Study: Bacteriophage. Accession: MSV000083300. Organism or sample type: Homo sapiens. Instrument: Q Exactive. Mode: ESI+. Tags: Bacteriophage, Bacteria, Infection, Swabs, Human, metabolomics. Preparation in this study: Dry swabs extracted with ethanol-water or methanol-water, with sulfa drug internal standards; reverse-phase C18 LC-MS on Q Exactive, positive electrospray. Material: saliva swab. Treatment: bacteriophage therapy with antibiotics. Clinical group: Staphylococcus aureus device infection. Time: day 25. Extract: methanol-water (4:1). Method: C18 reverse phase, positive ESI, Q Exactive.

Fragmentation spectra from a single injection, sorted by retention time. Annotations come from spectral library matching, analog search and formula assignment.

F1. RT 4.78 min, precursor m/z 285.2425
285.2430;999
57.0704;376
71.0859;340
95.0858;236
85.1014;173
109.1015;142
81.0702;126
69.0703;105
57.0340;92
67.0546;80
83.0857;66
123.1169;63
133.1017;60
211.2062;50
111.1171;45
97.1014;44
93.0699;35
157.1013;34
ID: [M+H-H2O]+ of MG 14:0, C17H34O4; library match, given at the level the spectrum supports.
Assigned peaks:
285.2430 precursor
211.2062 C14H27O+ loss of C3H6O2
123.1169 C9H15+
111.1171 C8H15+
109.1015 C8H13+
97.1014 C7H13+
95.0858 C7H11+
93.0699 C7H9+
85.1014 C6H13+
83.0857 C6H11+
81.0702 C6H9+
71.0859 C5H11+
69.0703 C5H9+
67.0546 C5H7+
57.0704 C4H9+
57.0340 C3H5O+

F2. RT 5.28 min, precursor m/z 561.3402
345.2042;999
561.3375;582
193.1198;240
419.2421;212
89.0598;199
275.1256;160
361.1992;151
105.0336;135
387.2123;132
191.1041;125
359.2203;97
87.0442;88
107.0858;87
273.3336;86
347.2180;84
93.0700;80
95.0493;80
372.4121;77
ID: Likely formula C30H50O8 ([M+Na]+, ion C30H50NaO8+).
Assigned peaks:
561.3375 precursor
361.1992 C19H30NaO5+
359.2203 C20H32NaO4+
345.2042 C19H30NaO4+
275.1256 C14H20NaO4+
193.1198 C10H18NaO2+
191.1041 C10H16NaO2+
107.0858 C8H11+
105.0336 C7H5O+
95.0493 C6H7O+
93.0700 C7H9+
87.0442 C4H7O2+

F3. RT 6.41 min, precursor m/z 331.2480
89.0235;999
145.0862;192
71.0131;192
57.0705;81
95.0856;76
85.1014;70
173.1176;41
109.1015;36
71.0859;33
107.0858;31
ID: Likely formula C18H34O5 ([M+H]+, ion C18H35O5+).
Assigned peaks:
173.1176 C9H17O3+
145.0862 C7H13O3+
95.0856 C7H11+
89.0235 C3H5O3+
85.1014 C6H13+
71.0131 C3H3O2+
57.0705 C4H9+

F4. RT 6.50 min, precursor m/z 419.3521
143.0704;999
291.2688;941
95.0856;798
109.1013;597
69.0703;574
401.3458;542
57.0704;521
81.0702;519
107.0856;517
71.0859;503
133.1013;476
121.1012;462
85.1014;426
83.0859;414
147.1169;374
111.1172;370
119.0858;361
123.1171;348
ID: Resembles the [M+H-H2O]+ spectrum of 7alpha-Hydroxycholesterol (CC(C)CCCC(C)C1CCC2C3C(O)C=C4CC(O)CCC4(C)C3CCC12C, m/z 385.3465); the precursor differs by +H2O2. That gives C27H47O3+. The formula is firmer than the structure.
Assigned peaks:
147.1169 C11H15+
133.1013 C10H13+
123.1171 C9H15+
121.1012 C9H13+
119.0858 C9H11+
111.1172 C8H15+
109.1013 C8H13+
107.0856 C8H11+
95.0856 C7H11+
83.0859 C6H11+
81.0702 C6H9+
71.0859 C5H11+
69.0703 C5H9+
57.0704 C4H9+

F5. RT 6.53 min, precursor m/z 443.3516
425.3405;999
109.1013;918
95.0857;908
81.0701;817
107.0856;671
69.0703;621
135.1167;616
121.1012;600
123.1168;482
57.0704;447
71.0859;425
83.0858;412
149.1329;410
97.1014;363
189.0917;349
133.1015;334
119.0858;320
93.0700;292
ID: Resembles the [M+H-H2O]+ spectrum of 7alpha-Hydroxycholesterol (CC(C)CCCC(C)C1CCC2C3C(O)C=C4CC(O)CCC4(C)C3CCC12C, m/z 385.3465); the precursor differs by +C2H2O2. That gives C29H47O3+. Treat the relationship as a lead only.
Assigned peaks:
425.3405 C29H45O2+ loss of H2O
189.0917 C12H13O2+
149.1329 C11H17+
135.1167 C10H15+
133.1015 C10H13+
123.1168 C9H15+
121.1012 C9H13+
119.0858 C9H11+
109.1013 C8H13+
107.0856 C8H11+
97.1014 C7H13+
95.0857 C7H11+
93.0700 C7H9+
83.0858 C6H11+
81.0701 C6H9+
71.0859 C5H11+
69.0703 C5H9+
57.0704 C4H9+

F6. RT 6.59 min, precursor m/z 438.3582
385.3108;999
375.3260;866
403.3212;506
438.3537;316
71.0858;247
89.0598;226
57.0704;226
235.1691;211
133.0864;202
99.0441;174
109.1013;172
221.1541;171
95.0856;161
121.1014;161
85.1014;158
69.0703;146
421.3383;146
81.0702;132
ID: Likely formula C26H44O4 ([M+NH4]+, ion C26H48NO4+).
Assigned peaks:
438.3537 precursor
403.3212 C26H43O3+ loss of H2O + NH3
385.3108 C26H41O2+ loss of 2 H2O + NH3
375.3260 C25H43O2+ loss of CH5NO2
235.1691 C15H23O2+
221.1541 C14H21O2+
121.1014 C9H13+
109.1013 C8H13+
99.0441 C5H7O2+
95.0856 C7H11+
85.1014 C6H13+
81.0702 C6H9+
71.0858 C5H11+
69.0703 C5H9+
57.0704 C4H9+

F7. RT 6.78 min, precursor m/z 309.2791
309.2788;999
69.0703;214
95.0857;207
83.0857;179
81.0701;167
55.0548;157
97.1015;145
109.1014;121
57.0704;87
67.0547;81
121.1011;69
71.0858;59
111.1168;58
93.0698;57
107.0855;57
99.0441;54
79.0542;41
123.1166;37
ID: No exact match. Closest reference: FA 22:1 ([M+H]+ 339.3258), shifted by -30.0470 (-C2H6). Ion C20H37O2+, neutral C20H36O2. The link is tentative.
Assigned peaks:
309.2788 precursor
123.1166 C9H15+
121.1011 C9H13+
111.1168 C8H15+
109.1014 C8H13+
107.0855 C8H11+
97.1015 C7H13+
95.0857 C7H11+
93.0698 C7H9+
83.0857 C6H11+
81.0701 C6H9+
79.0542 C6H7+
71.0858 C5H11+
69.0703 C5H9+
67.0547 C5H7+
57.0704 C4H9+
55.0548 C4H7+

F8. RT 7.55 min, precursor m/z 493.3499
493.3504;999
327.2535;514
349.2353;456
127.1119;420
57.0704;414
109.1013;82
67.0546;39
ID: Tentative composition C27H50NaO6+.
Assigned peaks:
493.3504 precursor
349.2353 C19H34NaO4+
327.2535 C19H35O4+
127.1119 C8H15O+
109.1013 C8H13+
67.0546 C5H7+
57.0704 C4H9+

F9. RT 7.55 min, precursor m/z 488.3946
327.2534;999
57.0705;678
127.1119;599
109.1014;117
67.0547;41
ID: Ion formula C27H54NO6+; adduct and structure open.
Assigned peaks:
327.2534 C19H35O4+
127.1119 C8H15O+
109.1014 C8H13+
67.0547 C5H7+
57.0705 C4H9+

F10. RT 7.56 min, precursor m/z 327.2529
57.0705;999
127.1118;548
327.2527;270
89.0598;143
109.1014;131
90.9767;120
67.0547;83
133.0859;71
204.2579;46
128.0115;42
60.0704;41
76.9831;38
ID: Ion formula C19H35O4+; adduct and structure open. Possibly formed in the source.
Assigned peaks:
327.2527 precursor
127.1118 C8H15O+
109.1014 C8H13+
67.0547 C5H7+
57.0705 C4H9+

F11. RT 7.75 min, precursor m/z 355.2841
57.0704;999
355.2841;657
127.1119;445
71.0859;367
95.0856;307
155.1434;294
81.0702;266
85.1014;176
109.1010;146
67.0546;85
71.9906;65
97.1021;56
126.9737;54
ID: Ion formula C21H39O4+; adduct and structure open. Possibly formed in the source.
Assigned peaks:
355.2841 precursor
155.1434 C10H19O+
127.1119 C8H15O+
109.1010 C8H13+
97.1021 C7H13+
95.0856 C7H11+
85.1014 C6H13+
81.0702 C6H9+
71.0859 C5H11+
67.0546 C5H7+
57.0704 C4H9+

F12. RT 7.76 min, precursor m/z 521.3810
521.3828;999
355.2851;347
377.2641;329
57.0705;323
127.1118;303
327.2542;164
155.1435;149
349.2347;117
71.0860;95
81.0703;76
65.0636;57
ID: Likely formula C29H54O6 ([M+Na]+, ion C29H54NaO6+).
Assigned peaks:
521.3828 precursor
355.2851 C21H39O4+
349.2347 C19H34NaO4+
327.2542 C19H35O4+
155.1435 C10H19O+
127.1118 C8H15O+
81.0703 C6H9+
71.0860 C5H11+
57.0705 C4H9+

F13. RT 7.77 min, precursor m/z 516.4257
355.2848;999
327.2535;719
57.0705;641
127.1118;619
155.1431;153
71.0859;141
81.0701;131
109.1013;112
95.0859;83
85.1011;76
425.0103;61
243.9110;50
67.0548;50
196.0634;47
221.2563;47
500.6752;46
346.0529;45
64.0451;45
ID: Likely formula C29H54O6 ([M+NH4]+, ion C29H58NO6+).
Assigned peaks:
355.2848 C21H39O4+
327.2535 C19H35O4+
155.1431 C10H19O+
127.1118 C8H15O+
109.1013 C8H13+
95.0859 C7H11+
85.1011 C6H13+
81.0701 C6H9+
71.0859 C5H11+
67.0548 C5H7+
57.0705 C4H9+

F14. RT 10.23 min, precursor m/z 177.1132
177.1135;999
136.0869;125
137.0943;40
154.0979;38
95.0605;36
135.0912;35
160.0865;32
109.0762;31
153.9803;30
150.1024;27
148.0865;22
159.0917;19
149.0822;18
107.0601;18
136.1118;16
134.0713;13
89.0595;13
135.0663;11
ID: Ion formula C9H13N4+; adduct and structure open.
Assigned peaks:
177.1135 precursor
160.0865 C9H10N3+ loss of NH3
150.1024 C8H12N3+ loss of HCN
149.0822 C7H9N4+ loss of C2H4
148.0865 C8H10N3+ loss of CH3N
137.0943 C7H11N3+•
136.0869 C7H10N3+ loss of C2H3N
135.0912 C8H11N2+ loss of CH2N2
135.0663 C6H7N4+ loss of C3H6
134.0713 C7H8N3+ loss of C2H5N
109.0762 C6H9N2+ loss of C3H4N2
107.0601 C6H7N2+ loss of C3H6N2
95.0605 C5H7N2+ loss of C4H6N2
